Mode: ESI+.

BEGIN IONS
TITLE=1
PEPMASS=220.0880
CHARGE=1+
89.039 9 C7H5+
91.054 18 C7H7+
115.055 40 C9H7+
117.070 21 C9H9+
125.016 63 C7H6Cl+ (C6H9N lost)
128.062 69 C10H8+•
141.071 19 C11H9+ (C2H6ClN lost)
145.065 12
149.016 35 C9H6Cl+ (C4H9N lost)
152.027 14 C8H7ClN+ (C5H8 lost)
152.062 13
153.071 17
163.031 38 C10H8Cl+ (C3H7N lost)
220.089 100 C13H15ClN+ (precursor)
END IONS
The ion is C13H15ClN+. Class: Benzene and substituted derivatives. (p = 0.98). Eluted at 1.3 min. Energy setting: 53.

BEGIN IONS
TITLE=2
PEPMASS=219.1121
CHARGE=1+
91.055 12
91.949 11
105.071 11 C8H9+
115.055 52 C9H7+
117.058 20 C8H7N+•
130.066 10
132.081 12 C9H10N+ (C3H5NO2 lost)
133.053 9
137.991 11
160.076 100 C10H10NO+ (C2H5NO lost)
END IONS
Formula C12H14N2O2, ion [M+H]+. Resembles N-Acetylserotonin (Oc1ccc2[nH]cc(CCNC(C)=O)c2c1) but not peak for peak; possibly an isomer. (Organoheterocyclic compounds > Indoles and derivatives). Eluted at 1.7 min. Energy setting: 53.

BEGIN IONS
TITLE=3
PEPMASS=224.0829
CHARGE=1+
67.054 3 C5H7+
89.039 7
95.049 4 C6H7O+
115.055 6 C9H7+
116.062 9
125.016 100 C7H6Cl+ (C5H9NO lost)
128.062 6
129.070 7 C10H9+ (C2H6ClNO lost)
152.062 4
153.070 6
163.031 4 C10H8Cl+ (C2H7NO lost)
179.063 9 C11H12Cl+ (CH3NO lost)
207.057 16 C12H12ClO+ (NH3 lost)
224.085 6 C12H15ClNO+ (precursor)
END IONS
C12H14ClNO, [M+H]+: Norketamine or an isomer (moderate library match). NC1(c2ccccc2Cl)CCCCC1=O. (Benzene and substituted derivatives). Eluted at 1.7 min. Energy setting: 53.

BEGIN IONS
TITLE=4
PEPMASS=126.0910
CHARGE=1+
63.023 6 C5H3+ (C2H9NO lost)
69.034 32 C4H5O+ (C3H7N lost)
69.037 5
70.065 38 C4H8N+ (C3H4O lost)
71.942 5
89.039 12
90.042 16
98.060 94 C5H8NO+ (C2H4 lost)
100.003 8
100.997 6
126.092 100 C7H12NO+ (precursor)
END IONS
The ion is C7H12NO+. (p = 1.00). Eluted at 2.0 min. Energy setting: 53.
Chance of each structure for C7H13NO2 [M+H-H2O]+: 1-(3-hydroxypropyl)pyrrolidin-2-one, O=C1CCCN1CCCO (44%); none of these (56%)

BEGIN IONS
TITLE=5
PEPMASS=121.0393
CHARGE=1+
53.003 2
66.034 33 C4H4N+ (C2HNO lost)
91.952 2
93.045 93 C5H5N2+ (CO lost)
121.040 100 C6H5N2O+ (precursor)
END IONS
The ion is C6H5N2O+. (p = 0.99). Eluted at 1.8 min. Energy setting: 53.

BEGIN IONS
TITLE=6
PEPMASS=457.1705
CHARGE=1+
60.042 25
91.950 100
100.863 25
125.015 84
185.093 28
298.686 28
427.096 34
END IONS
No confident match or formula. Eluted at 2.0 min. Energy setting: 53.

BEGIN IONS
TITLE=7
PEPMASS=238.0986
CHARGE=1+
89.039 10 C7H5+
99.000 5 C5H4Cl+
115.055 8 C9H7+
116.062 6
125.016 100 C7H6Cl+
128.062 12 C10H8+•
151.031 5 C9H8Cl+ (C4H9NO lost)
152.027 7 C8H7ClN+ (C5H10O lost)
153.071 7
163.031 5 C10H8Cl+ (C3H9NO lost)
165.012 4
179.063 8 C11H12Cl+ (C2H5NO lost)
220.089 7 C13H15ClN+ (H2O lost)
238.101 18 C13H17ClNO+ (precursor)
END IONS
The ion is C13H17ClNO+. Class: Benzene and substituted derivatives. (p = 1.00). Eluted at 1.7 min. Energy setting: 53.

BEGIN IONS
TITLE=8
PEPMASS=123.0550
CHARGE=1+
53.039 11 C4H5+ (C2H2N2O lost)
68.050 1 C4H6N+ (C2HNO lost)
78.034 6 C5H4N+ (CH3NO lost)
80.050 78 C5H6N+ (HNCO lost)
96.045 27 C5H6NO+ (HCN lost)
105.045 1 C6H5N2+ (H2O lost)
106.029 2 C6H4NO+ (NH3 lost)
123.056 100 C6H7N2O+ (precursor)
END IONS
Level 2: Nicotinamide | C6H6N2O | [M+H]+ | c1ccncc1C(N)=O A positional isomer or stereoisomer could give the same spectrum. (Organoheterocyclic compounds / Pyridines and derivatives). Eluted at 1.6 min. Energy setting: 53.

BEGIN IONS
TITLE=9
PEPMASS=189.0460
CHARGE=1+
127.055 2
128.062 8
152.062 41
153.070 100 C12H9+ (HCl lost)
154.078 72 C12H10+•
169.066 4
179.062 3
189.047 38 C12H10Cl+ (precursor)
END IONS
The ion is C12H10Cl+. (p = 0.99). Eluted at 2.0 min. Energy setting: 53.
Chance of each structure: 1-(8-chloronaphthalen-1-yl)ethanol, CC(O)c1cccc2cccc(Cl)c12 as [M+H-H2O]+ (14%); Clc1ccc(-c2ccccc2)cc1 as [M+H]+ (5%); none of these (81%)

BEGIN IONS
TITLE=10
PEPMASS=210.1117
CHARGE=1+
79.055 22 C6H7+
91.055 23 C7H7+
94.065 30 C6H8N+
106.065 24 C7H8N+
107.073 31 C7H9N+•
108.081 50 C7H10N+
118.065 18 C8H8N+ (C3H8O3 lost)
120.081 30 C8H10N+ (C3H6O3 lost)
121.089 58 C8H11N+•
122.097 45 C8H12N+ (C3H4O3 lost)
152.071 37 C8H10NO2+ (C3H6O lost)
164.107 39 C10H14NO+ (CH2O2 lost)
166.086 38 C9H12NO2+ (C2H4O lost)
210.113 100 C11H16NO3+ (precursor)
END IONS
Ion C11H16NO3+, likely [M+H]+ of C11H15NO3; structure open. Class: Carboxylic acids and derivatives. (p = 0.73). Eluted at 1.3 min. Energy setting: 53.

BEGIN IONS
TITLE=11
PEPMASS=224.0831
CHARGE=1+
67.055 5 C5H7+
89.039 9
99.000 5
115.054 8 C9H7+
116.062 8
125.016 100 C7H6Cl+ (C5H9NO lost)
128.062 9
129.070 7 C10H9+ (C2H6ClNO lost)
153.070 6
163.031 5 C10H8Cl+ (C2H7NO lost)
165.011 4 C9H6ClO+ (C3H9N lost)
179.063 12 C11H12Cl+ (CH3NO lost)
207.058 23 C12H12ClO+ (NH3 lost)
224.084 9 C12H15ClNO+ (precursor)
END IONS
[M+H]+ of C12H14ClNO. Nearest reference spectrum Norketamine, NC1(c2ccccc2Cl)CCCCC1=O; the fit is partial, so an isomer is as likely. Belongs to Benzene and substituted derivatives. Eluted at 2.0 min. Energy setting: 53.

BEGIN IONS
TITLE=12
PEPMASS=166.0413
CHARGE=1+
63.023 5 C5H3+
65.039 3
72.984 3
89.039 35 C7H5+ (C2H4ClN lost)
90.047 13 C7H6+•
99.000 19 C5H4Cl+ (C4H5N lost)
125.016 100 C7H6Cl+ (C2H3N lost)
166.042 1 C9H9ClN+ (precursor)
END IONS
The ion is C9H9ClN+. Class: Benzene and substituted derivatives. (p = 0.99). Eluted at 1.8 min. Energy setting: 53.

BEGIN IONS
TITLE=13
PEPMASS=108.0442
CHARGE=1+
53.003 2 C3HO+ (C3H5N lost)
53.039 15 C4H5+ (C2HNO lost)
54.050 1
67.018 6 C4H3O+ (C2H3N lost)
67.042 1
69.039 1
74.950 1
80.050 18 C5H6N+ (CO lost)
96.045 2
108.045 100 C6H6NO+ (precursor)
END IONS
The ion is C6H6NO+. Possibly formed in the source. (p = 0.99). Eluted at 1.8 min. Energy setting: 53.

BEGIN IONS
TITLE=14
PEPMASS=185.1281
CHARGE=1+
68.050 5 C4H6N+
69.034 22 C4H5O+
70.065 44 C4H8N+
76.103 5
92.927 4
98.030 4
98.060 96 C5H8NO+ (C4H9NO lost)
100.076 7 C5H10NO+ (C4H7NO lost)
125.107 9 C7H13N2+ (C2H4O2 lost)
126.092 100 C7H12NO+ (C2H5NO lost)
143.118 8 C7H15N2O+ (C2H2O lost)
171.984 5
185.130 14 C9H17N2O2+ (precursor)
END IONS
The ion is C9H17N2O2+. Class: Pyrrolidines. (p = 1.00). Eluted at 1.9 min. Energy setting: 53.

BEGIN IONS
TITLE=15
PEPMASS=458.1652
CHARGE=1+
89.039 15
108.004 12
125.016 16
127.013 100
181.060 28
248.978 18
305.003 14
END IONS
Not annotated. Eluted at 1.9 min. Energy setting: 53.

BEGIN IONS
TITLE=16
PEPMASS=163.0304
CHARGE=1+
52.006 1
70.957 2
78.047 4
79.981 2
90.042 4
95.049 4
102.047 6
117.053 5
126.047 5
127.054 6 C10H7+ (HCl lost)
128.062 100 C10H8+•
145.065 8
155.061 6
163.031 42 C10H8Cl+ (precursor)
END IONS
Ion C10H8Cl+, likely [M+H]+ of C10H7Cl; structure open. (p = 0.98). Eluted at 2.0 min. Energy setting: 53.
Chance of each structure for C10H7Cl [M+H]+: 1-Chloronaphthalene, Clc1cccc2ccccc12 (30%); 2-Chloronaphthalene, Clc1ccc2ccccc2c1 (10%); none of these (60%)

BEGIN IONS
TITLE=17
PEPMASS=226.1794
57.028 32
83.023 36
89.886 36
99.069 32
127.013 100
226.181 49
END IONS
No annotation. Eluted at 1.3 min. Energy setting: 53.

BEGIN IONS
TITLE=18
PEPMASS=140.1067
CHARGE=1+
55.055 24 C4H7+ (C4H7NO lost)
69.878 22
91.950 29
100.076 42 C5H10NO+ (C3H4 lost)
140.108 100 C8H14NO+ (precursor)
END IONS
The ion is C8H14NO+. (p = 0.97). Eluted at 1.5 min. Energy setting: 53.
Chance of each structure for C8H13NO [M+H]+: 2,4,4-trimethyl-6-methylidene-5H-1,3-oxazine, C=C1CC(C)(C)N=C(C)O1 (6%); 2-but-3-ynyloxazinane, C#CCCN1CCCCO1 (4%); none of these (90%)

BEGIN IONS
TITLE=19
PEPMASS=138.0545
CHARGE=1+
65.039 95 C5H5+ (C2H3NO2 lost)
79.006 30 C4HNO+•
92.050 80 C6H6N+ (CH2O2 lost)
120.044 100 C7H6NO+ (H2O lost)
END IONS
The ion is C7H8NO2+. (p = 1.00). Eluted at 1.3 min. Energy setting: 53.

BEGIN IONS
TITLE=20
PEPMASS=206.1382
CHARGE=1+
56.014 39 C2H2NO+
58.066 69 C3H8N+
67.015 10
67.054 34 C5H7+
74.024 14 C2H4NO2+
76.076 100 C3H10NO+
102.055 17 C4H8NO2+
166.835 13
188.129 17 C9H18NO3+ (H2O lost)
206.140 50 C9H20NO4+ (precursor)
END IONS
Tentative: Dexpanthenol (C9H19NO4, [M+H]+), CC(C)(CO)C(O)C(=O)NCCCO, or a close isomer. Belongs to Fatty Acyls. Eluted at 1.6 min. Energy setting: 53.

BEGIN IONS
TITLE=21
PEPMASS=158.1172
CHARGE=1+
55.055 26 C4H7+
56.050 21 C3H6N+
70.065 35 C4H8N+ (C4H8O2 lost)
72.081 16 C4H10N+ (C4H6O2 lost)
98.874 14
112.112 48 C7H14N+ (CH2O2 lost)
140.107 100 C8H14NO+ (H2O lost)
158.118 44 C8H16NO2+ (precursor)
END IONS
Ion C8H16NO2+, likely [M+H]+ of C8H15NO2; structure open. (p = 0.94). Eluted at 1.5 min. Energy setting: 53.

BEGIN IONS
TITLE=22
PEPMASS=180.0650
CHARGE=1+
51.023 6 C4H3+
53.039 17
77.039 8 C6H5+ phenyl
81.034 3
91.949 2
95.049 64 C6H7O+ (C3H3NO2 lost)
105.034 100 C7H5O+ benzoyl
105.045 22
118.066 2
134.097 3
END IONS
Hippuric acid, C9H9NO3, [M+H]+, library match (level 2). SMILES O=C(O)CNC(=O)c1ccccc1. Class: Benzene and substituted derivatives. Eluted at 1.6 min. Energy setting: 53.

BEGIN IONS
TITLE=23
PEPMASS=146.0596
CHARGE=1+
53.003 1 C3HO+ (C6H7N lost)
53.039 4
62.929 2
64.928 3
65.039 3 C5H5+ (C4H3NO lost)
77.039 2 C6H5+ (C3H3NO lost)
91.054 23 C7H7+ (C2HNO lost)
95.049 13
104.050 9 C7H6N+ (C2H2O lost)
105.045 4
117.058 7 C8H7N+•
118.066 6 C8H8N+ (CO lost)
128.050 5 C9H6N+ (H2O lost)
146.060 100 C9H8NO+ (precursor)
END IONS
Formula C9H7NO, ion [M+H]+. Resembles 4-Hydroxyquinoline (c1ccc2[nH]ccc(=O)c2c1) but not peak for peak; possibly an isomer. Class: Organoheterocyclic compounds / Quinolines and derivatives. Eluted at 1.6 min. Energy setting: 53.

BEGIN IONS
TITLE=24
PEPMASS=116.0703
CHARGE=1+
70.065 100 C4H8N+ (CH2O2 lost)
71.013 14 C3H3O2+ (C2H7N lost)
71.049 14 C4H7O+ (CH3NO lost)
88.040 13 C3H6NO2+ (C2H4 lost)
99.044 4 C5H7O2+ (NH3 lost)
116.071 14 C5H10NO2+ (precursor)
END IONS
Ion C5H10NO2+, likely [M+H]+ of C5H9NO2; structure open. (p = 0.81). Eluted at 1.7 min. Energy setting: 53.
Chance of each structure for C5H9NO2 [M+H]+: 4-aminopent-4-enoic acid, C=C(N)CCC(=O)O (10%); 6-aminooxan-2-one, NC1CCCC(=O)O1 (4%); Proline, O=C(O)C1CCCN1 (3%); none of these (83%)

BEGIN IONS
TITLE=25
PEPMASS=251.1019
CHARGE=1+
60.045 10 C2H6NO+
65.039 11
88.040 27 C3H6NO2+
91.054 32 C7H7+
92.050 22
94.065 40 C6H8N+
95.049 20 C6H7O+
104.050 14 C7H6N+
118.065 22
120.045 27 C7H6NO+
132.045 17 C8H6NO+
146.060 100 C9H8NO+
158.045 12 C6H8NO4+ (C6H7N lost)
174.055 23 C10H8NO2+ (C2H7NO2 lost)
END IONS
C12H14N2O4, [M+H]+: C(C(=O)c1ccccc1N)C(NC(C)=O)C(=O)O or an isomer (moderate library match). Eluted at 1.6 min. Energy setting: 53.

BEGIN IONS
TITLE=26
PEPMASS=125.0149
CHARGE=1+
63.023 8 C5H3+ (C2H3Cl lost)
69.045 12
72.105 4
72.984 6 C3H2Cl+ (C4H4 lost)
89.039 39 C7H5+ (HCl lost)
90.047 13 C7H6+•
97.040 5
99.000 26 C5H4Cl+ (C2H2 lost)
125.016 100 C7H6Cl+ (precursor)
END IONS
The ion is C7H6Cl+. (p = 0.99). Eluted at 1.8 min. Energy setting: 53.

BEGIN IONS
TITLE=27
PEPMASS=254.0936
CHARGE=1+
58.029 33 C2H4NO+
115.055 25 C9H7+
116.062 9 C9H8+•
125.016 61 C7H6Cl+
128.062 25 C10H8+•
130.066 10 C9H8N+
131.073 21 C9H9N+•
141.070 46 C11H9+
142.078 33 C11H10+•
152.027 56 C8H7ClN+
163.031 12 C10H8Cl+ (C3H9NO2 lost)
166.042 14 C9H9ClN+ (C4H8O2 lost)
177.047 15 C11H10Cl+ (C2H7NO2 lost)
254.095 100 C13H17ClNO2+ (precursor)
END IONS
Ion C13H17ClNO2+, likely [M+H]+ of C13H16ClNO2; structure open. (p = 0.72). Eluted at 1.9 min. Energy setting: 53.
Chance of each structure for C13H16ClNO2 [M+H]+: 4-Hydroxyketamine, CNC1(c2ccccc2Cl)CC(O)CCC1=O (12%); Cyclohexanone, 2-(2-chlorophenyl)-6-hydroxy-2-(methylamino), CNC1(c2ccccc2Cl)CCCC(O)C1=O (12%); CNC1(c2ccccc2Cl)CCC(O)CC1=O (9%); none of these (67%)

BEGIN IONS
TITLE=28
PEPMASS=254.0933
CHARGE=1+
58.029 63 C2H4NO+
86.034 11
89.039 11 C7H5+
101.026 10
115.055 18 C9H7+
125.016 90 C7H6Cl+
130.066 11 C9H8N+
131.073 30 C9H9N+•
141.070 16 C11H9+
152.027 49 C8H7ClN+
166.042 17 C9H9ClN+ (C4H8O2 lost)
174.828 11
254.095 100 C13H17ClNO2+ (precursor)
END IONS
Ion C13H17ClNO2+, likely [M+H]+ of C13H16ClNO2; structure open. (p = 0.90). Eluted at 1.5 min. Energy setting: 53.
Chance of each structure for C13H16ClNO2 [M+H]+: Cyclohexanone, 2-(2-chlorophenyl)-6-hydroxy-2-(methylamino), CNC1(c2ccccc2Cl)CCCC(O)C1=O (11%); none of these (89%)

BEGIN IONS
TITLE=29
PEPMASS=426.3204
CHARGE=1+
55.055 46 C4H7+
67.055 50 C5H7+
79.054 64 C6H7+
81.070 43 C6H9+
91.054 99 C7H7+
93.070 42 C7H9+
105.070 100 C8H9+
119.086 53 C9H11+
129.070 35
131.086 31 C10H11+
145.102 41 C11H13+
355.264 69 C24H35O2+ (H9NO3 lost)
373.274 91 C24H37O3+ (2 H2O + NH3 lost)
426.322 76 C24H44NO5+ (precursor)
END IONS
Level 3: C24H40O5 | [M+NH4]+ | cholic acid or isomer | OC1CC2C(C(O)CC3CC(O)CCC32C)C2CCC(C(C)CCC(=O)O)C12C. Belongs to Lipids and lipid-like molecules > Steroids and steroid derivatives. Eluted at 1.6 min. Energy setting: 53.

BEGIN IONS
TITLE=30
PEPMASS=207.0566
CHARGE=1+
89.039 16 C7H5+
95.049 9 C6H7O+
102.047 9
115.055 14 C9H7+ (C3H5ClO lost)
116.062 15 C9H8+•
125.016 100 C7H6Cl+ (C5H6O lost)
128.062 13 C10H8+•
129.070 12 C10H9+ (C2H3ClO lost)
138.995 10 C7H4ClO+ (C5H8 lost)
141.011 8 C7H6ClO+ (C5H6 lost)
153.070 7 C12H9+ (H3ClO lost)
165.011 11 C9H6ClO+ (C3H6 lost)
179.063 10 C11H12Cl+ (CO lost)
207.058 24 C12H12ClO+ (precursor)
END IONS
The ion is C12H12ClO+. (p = 0.99). Eluted at 1.7 min. Energy setting: 53.

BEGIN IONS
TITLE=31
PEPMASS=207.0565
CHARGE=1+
67.055 8 C5H7+
89.039 12 C7H5+
95.049 9 C6H7O+
102.047 7
115.055 12 C9H7+ (C3H5ClO lost)
116.062 10 C9H8+•
125.016 100 C7H6Cl+ (C5H6O lost)
128.062 10 C10H8+•
129.070 10 C10H9+ (C2H3ClO lost)
138.995 8 C7H4ClO+ (C5H8 lost)
141.011 7 C7H6ClO+ (C5H6 lost)
165.011 11 C9H6ClO+ (C3H6 lost)
179.063 11 C11H12Cl+ (CO lost)
207.058 29 C12H12ClO+ (precursor)
END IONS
The ion is C12H12ClO+. (p = 0.99). Eluted at 2.1 min. Energy setting: 53.
Chance of each structure for C12H13ClO2 [M+H-H2O]+: 2-(2-chlorophenyl)-2-hydroxycyclohexan-1-one, O=C1CCCCC1(O)c1ccccc1Cl (15%); none of these (85%)

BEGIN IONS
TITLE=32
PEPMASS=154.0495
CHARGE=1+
53.003 2 C3HO+
53.039 11 C4H5+
54.042 3
67.018 4 C4H3O+ (C3H5NO2 lost)
80.050 8 C5H6N+ (C2H2O3 lost)
81.053 4
84.045 3 C4H6NO+ (C3H2O2 lost)
92.050 42 C6H6N+ (CH2O3 lost)
93.053 19
95.013 5 C5H3O2+ (C2H5NO lost)
96.016 2
108.045 12 C6H6NO+ (CH2O2 lost)
109.048 4
154.050 100 C7H8NO3+ (precursor)
END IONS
Ion C7H8NO3+, likely [M+H]+ of C7H7NO3; structure open. Class: Pyridines and derivatives. (p = 0.99). Eluted at 1.7 min. Energy setting: 53.
Chance of each structure for C7H7NO3 [M+H]+: 1-methyl-4-oxopyridine-3-carboxylic acid, Cn1ccc(=O)c(C(=O)O)c1 (24%); 4-Hydroxy-6-methylnicotinic acid, Cc1cc(=O)c(C(=O)O)c[nH]1 (6%); none of these (70%)

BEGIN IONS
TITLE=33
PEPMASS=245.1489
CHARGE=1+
56.050 9 C3H6N+
57.034 3
67.055 2
84.081 100 C5H10N+
91.950 3
104.050 3
112.852 3
128.049 2
129.103 2
132.045 4 C8H6NO+
140.108 14 C8H14NO+
201.103 4
END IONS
Ion C11H21N2O4+, likely [M+H]+ of C11H20N2O4; structure open. Class: Carboxylic acids and derivatives. (p = 0.96). Eluted at 1.9 min. Energy setting: 53.
Chance of each structure for C11H20N2O4 [M+H]+: 2-acetamido-6-(propanoylamino)hexanoic acid, CCC(=O)NCCCCC(NC(C)=O)C(=O)O (in silico) (22%); none of these (78%)

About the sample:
Organism or sample type: Rattus norvegicus
MS platform: Thermo Q Exactive Orbitrap
Sample metadata: health: chronic social isolation (depression model); material: serum; dose: 15 mg/kg/day; treatment: fluoxetine; time: 3 weeks treatment; chromatography: HILIC; SeQuant ZIC-HILIC (150 x 2.1mm,5um)
Project: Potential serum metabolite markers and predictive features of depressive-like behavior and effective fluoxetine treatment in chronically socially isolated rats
